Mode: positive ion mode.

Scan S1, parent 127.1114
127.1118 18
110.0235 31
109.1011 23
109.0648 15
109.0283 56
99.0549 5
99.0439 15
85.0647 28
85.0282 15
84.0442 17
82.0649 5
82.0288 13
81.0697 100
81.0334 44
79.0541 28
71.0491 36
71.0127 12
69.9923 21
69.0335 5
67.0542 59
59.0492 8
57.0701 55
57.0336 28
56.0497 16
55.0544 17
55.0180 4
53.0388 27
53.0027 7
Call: C8H15O+; most likely C8H14O as [M+H]+. No structure assigned. Elutes at 0.0 min.
Peak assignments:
  m/z 53.0388 C4H5+ (loss of C4H10O)
  m/z 55.0180 C3H3O+ (loss of C5H12)
  m/z 55.0544 C4H7+ (loss of C4H8O)
  m/z 57.0336 C3H5O+ (loss of C5H10)
  m/z 57.0701 C4H9+ (loss of C4H6O)
  m/z 59.0492 C3H7O+ (loss of C5H8)
  m/z 67.0542 C5H7+ (loss of C3H8O)
  m/z 69.0335 C4H5O+ (loss of C4H10)
  m/z 71.0491 C4H7O+ (loss of C4H8)
  m/z 79.0541 C6H7+ (loss of C2H8O)
  m/z 81.0697 C6H9+ (loss of C2H6O)
  m/z 85.0647 C5H9O+ (loss of C3H6)
  m/z 109.1011 C8H13+ (loss of H2O)
  m/z 127.1118 precursor

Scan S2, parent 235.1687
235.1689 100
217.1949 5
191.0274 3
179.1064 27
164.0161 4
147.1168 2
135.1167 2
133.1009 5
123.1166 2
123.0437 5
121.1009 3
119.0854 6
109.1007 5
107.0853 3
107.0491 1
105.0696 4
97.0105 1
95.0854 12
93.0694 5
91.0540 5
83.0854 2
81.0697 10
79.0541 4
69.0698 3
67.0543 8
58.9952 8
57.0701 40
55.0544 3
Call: Ion formula C15H23O2+; adduct and structure open. Elutes at 0.1 min.
Peak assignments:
  m/z 55.0544 C4H7+
  m/z 57.0701 C4H9+
  m/z 67.0543 C5H7+
  m/z 69.0698 C5H9+
  m/z 79.0541 C6H7+
  m/z 81.0697 C6H9+
  m/z 91.0540 C7H7+
  m/z 93.0694 C7H9+
  m/z 95.0854 C7H11+
  m/z 105.0696 C8H9+
  m/z 107.0853 C8H11+
  m/z 109.1007 C8H13+
  m/z 119.0854 C9H11+
  m/z 121.1009 C9H13+
  m/z 123.0437 C7H7O2+
  m/z 123.1166 C9H15+
  m/z 133.1009 C10H13+
  m/z 179.1064 C11H15O2+ (loss of C4H8)
  m/z 235.1689 precursor

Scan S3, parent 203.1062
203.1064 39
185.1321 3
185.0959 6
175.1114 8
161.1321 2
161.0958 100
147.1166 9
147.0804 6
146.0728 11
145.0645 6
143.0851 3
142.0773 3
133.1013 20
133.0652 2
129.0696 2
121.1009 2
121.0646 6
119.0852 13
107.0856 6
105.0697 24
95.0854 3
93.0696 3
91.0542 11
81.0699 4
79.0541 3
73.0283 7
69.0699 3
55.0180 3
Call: Ion formula C13H15O2+; adduct and structure open. Elutes at 0.1 min.
Peak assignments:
  m/z 73.0283 C3H5O2+
  m/z 91.0542 C7H7+
  m/z 105.0697 C8H9+ (loss of C5H6O2)
  m/z 107.0856 C8H11+ (loss of C5H4O2)
  m/z 119.0852 C9H11+ (loss of C4H4O2)
  m/z 121.0646 C8H9O+ (loss of C5H6O)
  m/z 133.1013 C10H13+ (loss of C3H2O2)
  m/z 145.0645 C10H9O+ (loss of C3H6O)
  m/z 146.0728 C10H10O+•
  m/z 147.0804 C10H11O+ (loss of C3H4O)
  m/z 147.1166 C11H15+ (loss of C2O2)
  m/z 161.0958 C11H13O+ (loss of C2H2O)
  m/z 175.1114 C12H15O+ (loss of CO)
  m/z 185.0959 C13H13O+ (loss of H2O)
  m/z 203.1064 precursor

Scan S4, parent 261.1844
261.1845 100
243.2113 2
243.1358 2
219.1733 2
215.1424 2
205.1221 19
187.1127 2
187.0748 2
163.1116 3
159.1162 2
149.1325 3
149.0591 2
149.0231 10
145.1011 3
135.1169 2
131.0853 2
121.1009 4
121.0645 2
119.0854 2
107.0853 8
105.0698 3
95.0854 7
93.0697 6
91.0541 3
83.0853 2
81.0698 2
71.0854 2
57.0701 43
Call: Ion formula C17H25O2+; adduct and structure open. Elutes at 0.1 min.
Peak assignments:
  m/z 57.0701 C4H9+
  m/z 71.0854 C5H11+
  m/z 81.0698 C6H9+
  m/z 83.0853 C6H11+
  m/z 91.0541 C7H7+
  m/z 93.0697 C7H9+
  m/z 95.0854 C7H11+
  m/z 105.0698 C8H9+
  m/z 107.0853 C8H11+
  m/z 119.0854 C9H11+
  m/z 121.0645 C8H9O+
  m/z 121.1009 C9H13+
  m/z 131.0853 C10H11+
  m/z 135.1169 C10H15+
  m/z 145.1011 C11H13+
  m/z 149.0591 C9H9O2+
  m/z 149.1325 C11H17+
  m/z 159.1162 C12H15+
  m/z 163.1116 C11H15O+ (loss of C6H10O)
  m/z 205.1221 C13H17O2+ (loss of C4H8)
  m/z 215.1424 C15H19O+ (loss of C2H6O)
  m/z 219.1733 C15H23O+ (loss of C2H2O)
  m/z 261.1845 precursor

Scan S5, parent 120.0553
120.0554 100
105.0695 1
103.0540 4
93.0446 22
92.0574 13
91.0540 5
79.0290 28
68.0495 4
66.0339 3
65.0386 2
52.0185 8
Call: Ion formula C6H6N3+; adduct and structure open. Elutes at 0.2 min.
Peak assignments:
  m/z 52.0185 C3H2N+ (loss of C3H4N2)
  m/z 65.0386 C5H5+ (loss of CHN3)
  m/z 66.0339 C4H4N+ (loss of C2H2N2)
  m/z 79.0290 C4H3N2+ (loss of C2H3N)
  m/z 93.0446 C5H5N2+ (loss of HCN)
  m/z 120.0554 precursor

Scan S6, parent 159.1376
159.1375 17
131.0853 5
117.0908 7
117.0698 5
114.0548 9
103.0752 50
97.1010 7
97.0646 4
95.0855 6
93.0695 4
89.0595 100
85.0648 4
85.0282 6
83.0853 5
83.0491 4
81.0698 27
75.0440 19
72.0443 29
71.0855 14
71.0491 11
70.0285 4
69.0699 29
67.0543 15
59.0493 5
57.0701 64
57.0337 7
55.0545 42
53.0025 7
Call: C9H19O2+; most likely C9H18O2 as [M+H]+. No structure assigned. Elutes at 0.2 min.
Ranked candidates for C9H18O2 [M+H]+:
  Perlargonic acid, CCCCCCCCC(=O)O, p=11%
  7-methyloctanoic acid, CC(C)CCCCCC(=O)O, p=9%
  4-Methyl-octanoic Acid, CCCCC(C)CCC(=O)O, p=4%
  other, p=76%
Peak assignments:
  m/z 55.0545 C4H7+
  m/z 57.0337 C3H5O+
  m/z 57.0701 C4H9+
  m/z 59.0493 C3H7O+
  m/z 67.0543 C5H7+ (loss of C4H12O2)
  m/z 69.0699 C5H9+ (loss of C4H10O2)
  m/z 71.0491 C4H7O+ (loss of C5H12O)
  m/z 71.0855 C5H11+ (loss of C4H8O2)
  m/z 75.0440 C3H7O2+ (loss of C6H12)
  m/z 81.0698 C6H9+ (loss of C3H10O2)
  m/z 83.0491 C5H7O+ (loss of C4H12O)
  m/z 83.0853 C6H11+ (loss of C3H8O2)
  m/z 85.0648 C5H9O+ (loss of C4H10O)
  m/z 93.0695 C7H9+ (loss of C2H10O2)
  m/z 95.0855 C7H11+ (loss of C2H8O2)
  m/z 97.1010 C7H13+ (loss of C2H6O2)
  m/z 103.0752 C5H11O2+ (loss of C4H8)
  m/z 117.0908 C6H13O2+ (loss of C3H6)
  m/z 159.1375 precursor

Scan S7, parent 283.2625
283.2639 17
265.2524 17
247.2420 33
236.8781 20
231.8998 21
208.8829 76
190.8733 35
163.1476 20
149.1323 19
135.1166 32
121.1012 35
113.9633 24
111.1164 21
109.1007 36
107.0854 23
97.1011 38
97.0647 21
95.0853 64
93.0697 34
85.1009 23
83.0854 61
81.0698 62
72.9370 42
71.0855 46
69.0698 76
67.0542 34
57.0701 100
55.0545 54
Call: Ion formula C18H35O2+; adduct and structure open. Likely class: Fatty Acyls. Elutes at 0.3 min.
Peak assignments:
  m/z 55.0545 C4H7+
  m/z 57.0701 C4H9+
  m/z 67.0542 C5H7+
  m/z 69.0698 C5H9+
  m/z 71.0855 C5H11+
  m/z 81.0698 C6H9+
  m/z 83.0854 C6H11+
  m/z 85.1009 C6H13+
  m/z 93.0697 C7H9+
  m/z 95.0853 C7H11+
  m/z 97.0647 C6H9O+
  m/z 97.1011 C7H13+
  m/z 107.0854 C8H11+
  m/z 109.1007 C8H13+
  m/z 111.1164 C8H15+
  m/z 121.1012 C9H13+
  m/z 135.1166 C10H15+
  m/z 149.1323 C11H17+
  m/z 247.2420 C18H31+ (loss of 2 H2O)
  m/z 265.2524 C18H33O+ (loss of H2O)
  m/z 283.2639 precursor

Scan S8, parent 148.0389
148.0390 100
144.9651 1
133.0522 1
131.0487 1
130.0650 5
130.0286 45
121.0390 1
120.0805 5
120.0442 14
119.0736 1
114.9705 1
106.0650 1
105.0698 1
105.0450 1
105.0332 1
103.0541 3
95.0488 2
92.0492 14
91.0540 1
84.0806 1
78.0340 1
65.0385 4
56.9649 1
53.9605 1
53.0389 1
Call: C8H6NO2+; most likely C8H5NO2 as [M+H]+. No structure assigned. Likely class: Indoles and derivatives. Elutes at 0.3 min.
Ranked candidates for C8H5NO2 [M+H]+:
  Isatin, O=C1C(O)=Nc2ccccc21, p=36%
  Phthalimide, O=C1N=C(O)c2ccccc21, p=8%
  other, p=56%
Peak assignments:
  m/z 65.0385 C5H5+ (loss of C3HNO2)
  m/z 92.0492 C6H6N+ (loss of C2O2)
  m/z 120.0442 C7H6NO+ (loss of CO)
  m/z 148.0390 precursor

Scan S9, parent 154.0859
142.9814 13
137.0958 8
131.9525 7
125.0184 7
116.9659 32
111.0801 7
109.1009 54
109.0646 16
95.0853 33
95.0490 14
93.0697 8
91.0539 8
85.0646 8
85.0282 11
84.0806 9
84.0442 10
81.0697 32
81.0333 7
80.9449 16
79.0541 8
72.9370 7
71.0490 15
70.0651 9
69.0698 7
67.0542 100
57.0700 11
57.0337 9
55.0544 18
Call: Ion formula C8H12NO2+; adduct and structure open. Elutes at 0.3 min.
Peak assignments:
  m/z 55.0544 C4H7+ (loss of C4H5NO2)
  m/z 57.0337 C3H5O+ (loss of C5H7NO)
  m/z 57.0700 C4H9+ (loss of C4H3NO2)
  m/z 67.0542 C5H7+ (loss of C3H5NO2)
  m/z 69.0698 C5H9+ (loss of C3H3NO2)
  m/z 70.0651 C4H8N+ (loss of C4H4O2)
  m/z 71.0490 C4H7O+ (loss of C4H5NO)
  m/z 79.0541 C6H7+ (loss of C2H5NO2)
  m/z 81.0333 C5H5O+ (loss of C3H7NO)
  m/z 81.0697 C6H9+ (loss of C2H3NO2)
  m/z 84.0442 C4H6NO+ (loss of C4H6O)
  m/z 84.0806 C5H10N+ (loss of C3H2O2)
  m/z 85.0282 C4H5O2+ (loss of C4H7N)
  m/z 85.0646 C5H9O+ (loss of C3H3NO)
  m/z 91.0539 C7H7+ (loss of CH5NO2)
  m/z 93.0697 C7H9+ (loss of CH3NO2)
  m/z 95.0490 C6H7O+ (loss of C2H5NO)
  m/z 95.0853 C7H11+ (loss of CHNO2)
  m/z 109.0646 C7H9O+ (loss of CH3NO)
  m/z 111.0801 C7H11O+ (loss of HNCO)

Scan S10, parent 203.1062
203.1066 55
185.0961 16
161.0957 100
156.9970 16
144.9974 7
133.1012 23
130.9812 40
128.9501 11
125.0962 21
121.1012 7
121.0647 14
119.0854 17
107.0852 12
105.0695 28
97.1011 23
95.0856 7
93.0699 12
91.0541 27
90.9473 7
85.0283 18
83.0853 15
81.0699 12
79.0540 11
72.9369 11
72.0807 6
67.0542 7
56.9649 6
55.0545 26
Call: Ion formula C13H15O2+; adduct and structure open. Elutes at 0.9 min.
Ranked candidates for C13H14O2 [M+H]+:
  CC(=O)c1ccc2c(c1)C=CC(C)(C)O2, p=12%
  other, p=88%
Peak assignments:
  m/z 55.0545 C4H7+
  m/z 67.0542 C5H7+
  m/z 79.0540 C6H7+
  m/z 81.0699 C6H9+
  m/z 83.0853 C6H11+
  m/z 85.0283 C4H5O2+
  m/z 91.0541 C7H7+
  m/z 93.0699 C7H9+
  m/z 95.0856 C7H11+
  m/z 105.0695 C8H9+ (loss of C5H6O2)
  m/z 107.0852 C8H11+ (loss of C5H4O2)
  m/z 119.0854 C9H11+ (loss of C4H4O2)
  m/z 121.0647 C8H9O+ (loss of C5H6O)
  m/z 121.1012 C9H13+ (loss of C4H2O2)
  m/z 133.1012 C10H13+ (loss of C3H2O2)
  m/z 161.0957 C11H13O+ (loss of C2H2O)
  m/z 185.0961 C13H13O+ (loss of H2O)
  m/z 203.1066 precursor

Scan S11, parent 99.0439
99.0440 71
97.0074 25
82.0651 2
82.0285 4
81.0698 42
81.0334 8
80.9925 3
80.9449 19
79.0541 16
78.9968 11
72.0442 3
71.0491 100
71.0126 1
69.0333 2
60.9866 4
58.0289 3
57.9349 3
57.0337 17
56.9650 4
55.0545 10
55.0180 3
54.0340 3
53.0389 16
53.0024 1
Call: Ion formula C5H7O2+; adduct and structure open. Elutes at 0.9 min.
Peak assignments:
  m/z 53.0389 C4H5+ (loss of CH2O2)
  m/z 55.0545 C4H7+ (loss of CO2)
  m/z 57.0337 C3H5O+ (loss of C2H2O)
  m/z 71.0491 C4H7O+ (loss of CO)
  m/z 81.0334 C5H5O+ (loss of H2O)
  m/z 99.0440 precursor

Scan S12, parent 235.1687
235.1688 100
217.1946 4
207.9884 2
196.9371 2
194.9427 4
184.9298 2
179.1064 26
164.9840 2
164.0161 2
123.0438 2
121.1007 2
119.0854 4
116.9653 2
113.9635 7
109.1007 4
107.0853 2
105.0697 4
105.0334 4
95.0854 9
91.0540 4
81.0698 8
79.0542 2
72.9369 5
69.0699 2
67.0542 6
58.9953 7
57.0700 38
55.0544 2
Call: C15H23O2+; most likely C15H22O2 as [M+H]+. No structure assigned. Elutes at 1.1 min.
Ranked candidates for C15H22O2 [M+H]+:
  3,5-Ditert-butyl-4-hydroxybenzaldehyde, CC(C)(C)c1cc(C=O)cc(C(C)(C)C)c1O, p=11%
  3,5-Di-tert-butylsalicylaldehyde, CC(C)(C)c1cc(C=O)c(O)c(C(C)(C)C)c1, p=11%
  3,5-Di-tert-butylbenzoic acid, CC(C)(C)c1cc(C(=O)O)cc(C(C)(C)C)c1, p=4%
  other, p=74%
Peak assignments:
  m/z 55.0544 C4H7+
  m/z 57.0700 C4H9+
  m/z 67.0542 C5H7+
  m/z 69.0699 C5H9+
  m/z 79.0542 C6H7+
  m/z 81.0698 C6H9+
  m/z 91.0540 C7H7+
  m/z 95.0854 C7H11+
  m/z 105.0334 C7H5O+
  m/z 105.0697 C8H9+
  m/z 107.0853 C8H11+
  m/z 109.1007 C8H13+
  m/z 119.0854 C9H11+
  m/z 121.1007 C9H13+
  m/z 123.0438 C7H7O2+
  m/z 179.1064 C11H15O2+ (loss of C4H8)
  m/z 235.1688 precursor

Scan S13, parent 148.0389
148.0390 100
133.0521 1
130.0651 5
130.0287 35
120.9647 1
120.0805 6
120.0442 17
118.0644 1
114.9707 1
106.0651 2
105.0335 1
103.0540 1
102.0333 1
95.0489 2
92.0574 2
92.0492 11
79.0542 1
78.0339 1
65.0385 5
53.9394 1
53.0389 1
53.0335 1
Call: C8H6NO2+; most likely C8H5NO2 as [M+H]+. No structure assigned. Likely class: Indoles and derivatives. Elutes at 1.1 min.
Ranked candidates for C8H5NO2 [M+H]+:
  Isatin, O=C1C(O)=Nc2ccccc21, p=35%
  Phthalimide, O=C1N=C(O)c2ccccc21, p=8%
  other, p=57%
Peak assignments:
  m/z 65.0385 C5H5+ (loss of C3HNO2)
  m/z 92.0492 C6H6N+ (loss of C2O2)
  m/z 120.0442 C7H6NO+ (loss of CO)
  m/z 148.0390 precursor

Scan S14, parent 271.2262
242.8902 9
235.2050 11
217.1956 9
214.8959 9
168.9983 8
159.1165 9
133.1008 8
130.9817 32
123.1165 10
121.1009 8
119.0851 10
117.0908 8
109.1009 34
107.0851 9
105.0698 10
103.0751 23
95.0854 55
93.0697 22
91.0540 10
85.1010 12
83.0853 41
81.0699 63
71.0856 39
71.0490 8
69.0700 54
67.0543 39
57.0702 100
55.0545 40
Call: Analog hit: MG 12:0 | [M+H-H2O]+ | delta +14.0157 | +CH2. Ion formula C16H31O3+. The scaffold is a hypothesis. Elutes at 1.5 min.
Peak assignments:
  m/z 55.0545 C4H7+
  m/z 57.0702 C4H9+
  m/z 67.0543 C5H7+
  m/z 69.0700 C5H9+
  m/z 71.0490 C4H7O+
  m/z 71.0856 C5H11+
  m/z 81.0699 C6H9+
  m/z 83.0853 C6H11+
  m/z 85.1010 C6H13+
  m/z 91.0540 C7H7+
  m/z 93.0697 C7H9+
  m/z 95.0854 C7H11+
  m/z 103.0751 C5H11O2+
  m/z 105.0698 C8H9+
  m/z 107.0851 C8H11+
  m/z 109.1009 C8H13+
  m/z 117.0908 C6H13O2+
  m/z 119.0851 C9H11+
  m/z 121.1009 C9H13+
  m/z 123.1165 C9H15+
  m/z 133.1008 C10H13+

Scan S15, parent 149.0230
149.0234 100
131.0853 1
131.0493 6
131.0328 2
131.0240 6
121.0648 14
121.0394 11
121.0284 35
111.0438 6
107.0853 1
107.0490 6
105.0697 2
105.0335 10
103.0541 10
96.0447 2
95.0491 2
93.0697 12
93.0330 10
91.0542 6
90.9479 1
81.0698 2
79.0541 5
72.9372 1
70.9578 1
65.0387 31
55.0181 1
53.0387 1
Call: Ion formula C8H5O3+; adduct and structure open. Possibly formed in the source. Elutes at 1.6 min.
Peak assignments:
  m/z 65.0387 C5H5+ (loss of C3O3)
  m/z 93.0330 C6H5O+ (loss of C2O2)
  m/z 105.0335 C7H5O+ (loss of CO2)
  m/z 121.0284 C7H5O2+ (loss of CO)
  m/z 149.0234 precursor

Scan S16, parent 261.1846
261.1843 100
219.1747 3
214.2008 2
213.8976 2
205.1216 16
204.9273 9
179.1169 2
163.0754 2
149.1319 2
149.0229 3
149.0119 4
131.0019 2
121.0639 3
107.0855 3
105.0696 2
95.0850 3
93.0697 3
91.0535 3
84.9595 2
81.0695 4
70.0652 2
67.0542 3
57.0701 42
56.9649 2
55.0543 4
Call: Ion formula C17H25O2+; adduct and structure open. Elutes at 1.7 min.
Ranked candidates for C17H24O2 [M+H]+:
  3-(3,5-ditert-butyl-4-hydroxyphenyl)prop-2-enal, CC(C)(C)c1cc(C=CC=O)cc(C(C)(C)C)c1O, p=10%
  CC(C)(C)OC(=O)C1CC2CC1C1C3C=CC(C3)C21, p=5%
  other, p=85%
Peak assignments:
  m/z 55.0543 C4H7+
  m/z 57.0701 C4H9+
  m/z 67.0542 C5H7+
  m/z 81.0695 C6H9+
  m/z 91.0535 C7H7+
  m/z 93.0697 C7H9+
  m/z 95.0850 C7H11+
  m/z 105.0696 C8H9+
  m/z 107.0855 C8H11+
  m/z 121.0639 C8H9O+
  m/z 149.1319 C11H17+
  m/z 163.0754 C10H11O2+ (loss of C7H14)
  m/z 205.1216 C13H17O2+ (loss of C4H8)
  m/z 219.1747 C15H23O+ (loss of C2H2O)
  m/z 261.1843 precursor

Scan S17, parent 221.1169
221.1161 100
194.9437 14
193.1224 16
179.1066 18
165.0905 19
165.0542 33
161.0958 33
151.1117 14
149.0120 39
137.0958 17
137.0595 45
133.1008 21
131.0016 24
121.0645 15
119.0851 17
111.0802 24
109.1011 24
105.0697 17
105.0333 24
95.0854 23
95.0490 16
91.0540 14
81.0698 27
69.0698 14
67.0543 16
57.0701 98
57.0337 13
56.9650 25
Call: Ion formula C13H17O3+; adduct and structure open. Elutes at 1.8 min.
Peak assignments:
  m/z 57.0337 C3H5O+
  m/z 57.0701 C4H9+
  m/z 67.0543 C5H7+
  m/z 69.0698 C5H9+
  m/z 81.0698 C6H9+
  m/z 91.0540 C7H7+
  m/z 95.0490 C6H7O+
  m/z 95.0854 C7H11+
  m/z 105.0333 C7H5O+
  m/z 105.0697 C8H9+
  m/z 109.1011 C8H13+
  m/z 111.0802 C7H11O+
  m/z 119.0851 C9H11+
  m/z 121.0645 C8H9O+
  m/z 133.1008 C10H13+ (loss of C3H4O3)
  m/z 137.0595 C8H9O2+ (loss of C5H8O)
  m/z 137.0958 C9H13O+ (loss of C4H4O2)
  m/z 151.1117 C10H15O+ (loss of C3H2O2)
  m/z 161.0958 C11H13O+ (loss of C2H4O2)
  m/z 165.0542 C9H9O3+ (loss of C4H8)
  m/z 165.0905 C10H13O2+ (loss of C3H4O)
  m/z 179.1066 C11H15O2+ (loss of C2H2O)
  m/z 193.1224 C12H17O2+ (loss of CO)
  m/z 221.1161 precursor

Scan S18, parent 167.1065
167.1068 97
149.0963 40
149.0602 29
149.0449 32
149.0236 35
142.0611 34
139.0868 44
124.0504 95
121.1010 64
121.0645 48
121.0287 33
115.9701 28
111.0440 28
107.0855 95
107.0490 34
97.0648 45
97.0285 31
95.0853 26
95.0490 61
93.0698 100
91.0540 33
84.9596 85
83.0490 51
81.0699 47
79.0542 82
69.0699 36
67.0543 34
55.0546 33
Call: Ion formula C10H15O2+; adduct and structure open. Elutes at 2.0 min.
Peak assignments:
  m/z 55.0546 C4H7+
  m/z 67.0543 C5H7+
  m/z 69.0699 C5H9+ (loss of C5H6O2)
  m/z 79.0542 C6H7+ (loss of C4H8O2)
  m/z 81.0699 C6H9+ (loss of C4H6O2)
  m/z 83.0490 C5H7O+ (loss of C5H8O)
  m/z 91.0540 C7H7+ (loss of C3H8O2)
  m/z 93.0698 C7H9+ (loss of C3H6O2)
  m/z 95.0490 C6H7O+ (loss of C4H8O)
  m/z 95.0853 C7H11+ (loss of C3H4O2)
  m/z 97.0285 C5H5O2+ (loss of C5H10)
  m/z 97.0648 C6H9O+ (loss of C4H6O)
  m/z 107.0490 C7H7O+ (loss of C3H8O)
  m/z 107.0855 C8H11+ (loss of C2H4O2)
  m/z 111.0440 C6H7O2+ (loss of C4H8)
  m/z 121.0645 C8H9O+ (loss of C2H6O)
  m/z 121.1010 C9H13+ (loss of CH2O2)
  m/z 149.0963 C10H13O+ (loss of H2O)
  m/z 167.1068 precursor

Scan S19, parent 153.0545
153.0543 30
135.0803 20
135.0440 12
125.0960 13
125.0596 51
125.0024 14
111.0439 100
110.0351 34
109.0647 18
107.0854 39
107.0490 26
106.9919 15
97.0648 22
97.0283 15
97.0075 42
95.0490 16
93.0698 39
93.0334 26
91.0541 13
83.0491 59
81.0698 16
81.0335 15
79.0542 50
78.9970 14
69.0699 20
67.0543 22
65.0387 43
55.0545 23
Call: Ion formula C8H9O3+; adduct and structure open. Elutes at 2.2 min.
Peak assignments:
  m/z 55.0545 C4H7+ (loss of C4H2O3)
  m/z 65.0387 C5H5+ (loss of C3H4O3)
  m/z 67.0543 C5H7+ (loss of C3H2O3)
  m/z 69.0699 C5H9+ (loss of C3O3)
  m/z 79.0542 C6H7+ (loss of C2H2O3)
  m/z 81.0335 C5H5O+ (loss of C3H4O2)
  m/z 81.0698 C6H9+ (loss of C2O3)
  m/z 83.0491 C5H7O+ (loss of C3H2O2)
  m/z 91.0541 C7H7+ (loss of CH2O3)
  m/z 93.0334 C6H5O+ (loss of C2H4O2)
  m/z 95.0490 C6H7O+ (loss of C2H2O2)
  m/z 97.0283 C5H5O2+ (loss of C3H4O)
  m/z 97.0648 C6H9O+ (loss of C2O2)
  m/z 107.0490 C7H7O+ (loss of CH2O2)
  m/z 109.0647 C7H9O+ (loss of CO2)
  m/z 110.0351 C6H6O2+•
  m/z 111.0439 C6H7O2+ (loss of C2H2O)
  m/z 125.0596 C7H9O2+ (loss of CO)
  m/z 135.0440 C8H7O2+ (loss of H2O)
  m/z 153.0543 precursor

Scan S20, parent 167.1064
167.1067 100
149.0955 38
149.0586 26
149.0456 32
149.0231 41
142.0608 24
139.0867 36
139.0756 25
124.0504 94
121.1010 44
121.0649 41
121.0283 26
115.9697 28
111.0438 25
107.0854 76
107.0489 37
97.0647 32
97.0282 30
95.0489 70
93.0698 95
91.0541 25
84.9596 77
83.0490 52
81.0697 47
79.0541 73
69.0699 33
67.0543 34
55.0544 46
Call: Ion formula C10H15O2+; adduct and structure open. Elutes at 2.4 min.
Peak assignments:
  m/z 55.0544 C4H7+
  m/z 67.0543 C5H7+
  m/z 69.0699 C5H9+ (loss of C5H6O2)
  m/z 79.0541 C6H7+ (loss of C4H8O2)
  m/z 81.0697 C6H9+ (loss of C4H6O2)
  m/z 83.0490 C5H7O+ (loss of C5H8O)
  m/z 91.0541 C7H7+ (loss of C3H8O2)
  m/z 93.0698 C7H9+ (loss of C3H6O2)
  m/z 95.0489 C6H7O+ (loss of C4H8O)
  m/z 97.0282 C5H5O2+ (loss of C5H10)
  m/z 97.0647 C6H9O+ (loss of C4H6O)
  m/z 107.0489 C7H7O+ (loss of C3H8O)
  m/z 107.0854 C8H11+ (loss of C2H4O2)
  m/z 111.0438 C6H7O2+ (loss of C4H8)
  m/z 121.0649 C8H9O+ (loss of C2H6O)
  m/z 121.1010 C9H13+ (loss of CH2O2)
  m/z 139.0756 C8H11O2+ (loss of C2H4)
  m/z 149.0955 C10H13O+ (loss of H2O)
  m/z 167.1067 precursor

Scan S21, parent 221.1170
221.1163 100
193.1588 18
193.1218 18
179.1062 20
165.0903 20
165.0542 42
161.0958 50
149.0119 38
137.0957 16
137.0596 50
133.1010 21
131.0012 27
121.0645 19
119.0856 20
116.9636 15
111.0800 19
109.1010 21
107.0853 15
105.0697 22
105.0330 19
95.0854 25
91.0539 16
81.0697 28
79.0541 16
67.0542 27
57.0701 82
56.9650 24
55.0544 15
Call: Ion formula C13H17O3+; adduct and structure open. Elutes at 2.4 min.
Peak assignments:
  m/z 55.0544 C4H7+
  m/z 57.0701 C4H9+
  m/z 67.0542 C5H7+
  m/z 79.0541 C6H7+
  m/z 81.0697 C6H9+
  m/z 91.0539 C7H7+
  m/z 95.0854 C7H11+
  m/z 105.0330 C7H5O+
  m/z 105.0697 C8H9+
  m/z 107.0853 C8H11+
  m/z 109.1010 C8H13+
  m/z 111.0800 C7H11O+
  m/z 119.0856 C9H11+
  m/z 121.0645 C8H9O+
  m/z 133.1010 C10H13+ (loss of C3H4O3)
  m/z 137.0596 C8H9O2+ (loss of C5H8O)
  m/z 137.0957 C9H13O+ (loss of C4H4O2)
  m/z 161.0958 C11H13O+ (loss of C2H4O2)
  m/z 165.0542 C9H9O3+ (loss of C4H8)
  m/z 165.0903 C10H13O2+ (loss of C3H4O)
  m/z 179.1062 C11H15O2+ (loss of C2H2O)
  m/z 193.1218 C12H17O2+ (loss of CO)
  m/z 221.1163 precursor

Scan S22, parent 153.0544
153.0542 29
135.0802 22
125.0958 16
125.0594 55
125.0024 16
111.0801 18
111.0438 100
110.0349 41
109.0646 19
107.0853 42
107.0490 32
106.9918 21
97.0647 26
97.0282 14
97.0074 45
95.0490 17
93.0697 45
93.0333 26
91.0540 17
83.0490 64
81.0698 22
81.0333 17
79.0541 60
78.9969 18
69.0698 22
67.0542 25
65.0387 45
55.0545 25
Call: Ion formula C8H9O3+; adduct and structure open. Elutes at 2.6 min.
Peak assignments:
  m/z 55.0545 C4H7+ (loss of C4H2O3)
  m/z 65.0387 C5H5+ (loss of C3H4O3)
  m/z 67.0542 C5H7+ (loss of C3H2O3)
  m/z 69.0698 C5H9+ (loss of C3O3)
  m/z 79.0541 C6H7+ (loss of C2H2O3)
  m/z 81.0333 C5H5O+ (loss of C3H4O2)
  m/z 81.0698 C6H9+ (loss of C2O3)
  m/z 83.0490 C5H7O+ (loss of C3H2O2)
  m/z 91.0540 C7H7+ (loss of CH2O3)
  m/z 93.0333 C6H5O+ (loss of C2H4O2)
  m/z 95.0490 C6H7O+ (loss of C2H2O2)
  m/z 97.0282 C5H5O2+ (loss of C3H4O)
  m/z 97.0647 C6H9O+ (loss of C2O2)
  m/z 107.0490 C7H7O+ (loss of CH2O2)
  m/z 109.0646 C7H9O+ (loss of CO2)
  m/z 111.0438 C6H7O2+ (loss of C2H2O)
  m/z 125.0594 C7H9O2+ (loss of CO)
  m/z 153.0542 precursor

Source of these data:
Instrument: Q Exactive
Study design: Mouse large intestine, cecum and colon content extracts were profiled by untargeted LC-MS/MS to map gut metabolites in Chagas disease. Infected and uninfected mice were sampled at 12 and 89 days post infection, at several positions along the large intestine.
Run type: blank
Method: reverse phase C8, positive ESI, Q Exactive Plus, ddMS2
Title: Mice GIMap Large-Intestine Positive
